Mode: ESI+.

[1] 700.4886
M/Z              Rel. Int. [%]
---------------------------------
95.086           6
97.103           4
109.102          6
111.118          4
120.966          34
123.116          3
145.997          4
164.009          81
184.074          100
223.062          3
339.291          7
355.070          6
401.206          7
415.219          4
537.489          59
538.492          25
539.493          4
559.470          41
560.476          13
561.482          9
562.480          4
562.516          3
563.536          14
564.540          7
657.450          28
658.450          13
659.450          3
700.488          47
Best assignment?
Composition C36H72NNaO8P+; not identified further. Class: Glycerophospholipids. Confidence 0.99. Retention time: 9.7 min.
Fragment ions: 95.086 C7H11+; 109.102 C8H13+; 164.009 C2H8NNaO4P+; 339.291 C21H39O3+; 559.470 C34H64NaO4+; 657.450 C34H67NaO8P+; 700.488 C36H72NNaO8P+ (precursor)

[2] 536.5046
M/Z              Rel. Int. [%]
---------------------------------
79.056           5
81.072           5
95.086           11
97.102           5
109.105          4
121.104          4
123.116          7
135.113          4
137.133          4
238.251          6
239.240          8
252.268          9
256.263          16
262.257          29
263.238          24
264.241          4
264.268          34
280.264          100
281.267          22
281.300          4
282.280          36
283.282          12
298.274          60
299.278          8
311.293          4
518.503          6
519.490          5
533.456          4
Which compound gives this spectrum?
Fragments are those of a ceramide. Mass fits Cer 18:1;O2/16:1, C34H65NO3, as [M+H]+. Double-bond positions are not determined. Retention time: 9.7 min.
Fragment ions: 95.086 C7H11+; 97.102 C7H13+; 137.133 C10H17+; 263.238 C18H31O+; 280.264 C18H34NO+; 282.280 C18H36NO+

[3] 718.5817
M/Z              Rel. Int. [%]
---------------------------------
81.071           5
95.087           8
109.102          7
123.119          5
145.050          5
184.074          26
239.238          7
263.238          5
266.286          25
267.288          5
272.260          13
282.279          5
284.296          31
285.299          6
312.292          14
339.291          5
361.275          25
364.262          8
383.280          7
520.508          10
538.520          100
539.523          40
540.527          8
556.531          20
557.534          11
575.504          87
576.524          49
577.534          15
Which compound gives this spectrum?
Likely formula C40H79NO9 ([M+H]+, ion C40H80NO9+). Confidence 0.94. Retention time: 9.8 min.
Fragment ions: 81.071 C6H9+; 95.087 C7H11+; 109.102 C8H13+; 145.050 C6H9O4+; 184.074 C9H12O4+•; 239.238 C16H31O+; 263.238 C18H31O+; 266.286 C18H36N+; 272.260 C16H34NO2+; 282.279 C18H36NO+; 284.296 C18H38NO+; 312.292 C19H38NO2+; 339.291 C21H39O3+; 361.275 C23H37O3+; 383.280 C22H39O5+; 538.520 C34H68NO3+; 556.531 C34H70NO4+; 557.534 C38H69O2+; 575.504 C37H67O4+; 576.524 C33H70NO6+

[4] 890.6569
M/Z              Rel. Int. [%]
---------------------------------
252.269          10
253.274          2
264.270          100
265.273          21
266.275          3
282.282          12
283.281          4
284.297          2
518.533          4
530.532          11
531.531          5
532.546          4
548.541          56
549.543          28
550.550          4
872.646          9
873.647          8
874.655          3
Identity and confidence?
Likely formula C48H91NO13 ([M+H]+, ion C48H92NO13+). Class: Sphingolipids. Confidence 0.99. Retention time: 10.0 min.
Fragment ions: 252.269 C17H34N+; 264.270 C18H34N+; 282.282 C18H36NO+; 518.533 C35H68NO+; 530.532 C36H68NO+; 532.546 C36H70NO+; 548.541 C36H70NO2+; 872.646 C48H90NO12+

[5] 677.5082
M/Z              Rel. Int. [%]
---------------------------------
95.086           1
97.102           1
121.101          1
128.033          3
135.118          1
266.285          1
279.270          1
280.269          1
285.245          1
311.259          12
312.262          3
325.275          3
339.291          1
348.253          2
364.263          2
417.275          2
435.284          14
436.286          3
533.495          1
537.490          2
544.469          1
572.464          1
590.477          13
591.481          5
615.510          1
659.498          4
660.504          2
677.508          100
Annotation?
Likely formula C37H70N2O7 ([M+Na]+, ion C37H70N2NaO7+). Confidence 0.98. Retention time: 10.1 min.
Candidates for C37H70N2O7 [M+Na]+, with the chance of each: 0.45 CC(C)CCCCCCCCCCCC(=O)OC(CCCCCCCCCCCC(C)C)CC(=O)NCC(=O)NC(CO)C(=O)O; 0.13 NAGlySer 15:0/17:0, CCCCCCCCCCCCCCC(=O)OC(CCCCCCCC)CCCCCCCC(=O)NCC(=O)NC(CO)C(=O)O; 0.04 CCCC(C)CCCCCCCCCC(CC(=O)NCC(=O)NC(CO)C(=O)O)OC(=O)CCCCCCCCCCCC(C)C; 0.38 other
Fragment ions: 95.086 C7H11+; 97.102 C7H13+; 121.101 C9H13+; 128.033 C3H7NNaO3+; 135.118 C10H15+; 266.285 C18H36N+; 279.270 C19H35O+; 285.245 C17H33O3+; 311.259 C19H35O3+; 325.275 C20H37O3+; 339.291 C21H39O3+; 348.253 C19H35NNaO3+; 417.275 C22H38N2NaO4+; 435.284 C22H40N2NaO5+; 590.477 C34H65NNaO5+; 615.510 C36H68N2NaO4+; 659.498 C37H68N2NaO6+; 677.508 C37H70N2NaO7+ (precursor)

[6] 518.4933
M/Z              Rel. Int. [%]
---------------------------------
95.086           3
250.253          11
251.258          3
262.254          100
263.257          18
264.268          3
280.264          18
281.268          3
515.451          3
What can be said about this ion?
Likely formula C34H65NO3 ([M+H-H2O]+, ion C34H64NO2+). Class: Sphingolipids. Confidence 0.98. Retention time: 10.2 min.
Fragment ions: 250.253 C17H32N+; 262.254 C18H32N+; 280.264 C18H34NO+

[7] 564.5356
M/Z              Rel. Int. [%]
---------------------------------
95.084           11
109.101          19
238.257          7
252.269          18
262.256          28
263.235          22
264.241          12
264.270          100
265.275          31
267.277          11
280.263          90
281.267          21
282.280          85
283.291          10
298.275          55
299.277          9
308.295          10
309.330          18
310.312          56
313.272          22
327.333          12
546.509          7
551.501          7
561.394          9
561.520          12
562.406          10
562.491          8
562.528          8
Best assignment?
Lipid: Cer 18:1;O2/18:1 (C36H69NO3, [M+H]+). Retention time: 10.3 min.
Fragment ions: 109.101 C8H13+; 252.269 C17H34N+; 264.270 C18H34N+; 282.280 C18H36NO+; 298.275 C18H36NO2+; 310.312 C20H40NO+

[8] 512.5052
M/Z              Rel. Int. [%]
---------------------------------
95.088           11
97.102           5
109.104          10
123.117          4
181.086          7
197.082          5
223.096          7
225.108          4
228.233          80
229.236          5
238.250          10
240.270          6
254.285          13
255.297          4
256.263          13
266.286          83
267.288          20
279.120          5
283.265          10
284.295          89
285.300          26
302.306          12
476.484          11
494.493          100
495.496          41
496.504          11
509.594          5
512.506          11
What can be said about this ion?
[M+H]+ of C32H65NO3. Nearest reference: Cer 32:0;O2; the fit is partial. Retention time: 10.4 min.
Fragment ions: 97.102 C7H13+; 123.117 C9H15+; 228.233 C14H30NO+; 254.285 C17H36N+; 266.286 C18H36N+; 284.295 C18H38NO+; 302.306 C18H40NO2+; 476.484 C32H62NO+; 494.493 C32H64NO2+; 512.506 C32H66NO3+ (precursor)

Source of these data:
Organism or sample type: Homo sapiens
Acquired on: maXis
Preparation in this study: Saliva extracted with standard methanol extraction; C18 reversed-phase UHPLC, Bruker maXis Impact, positive mode LC-MS/MS, 12 min gradient.
Sample metadata: extract: methanol; material: saliva; time: time point 3
Data set: SEED - Saliva Metabolomics
Tags: SEED, Saliva
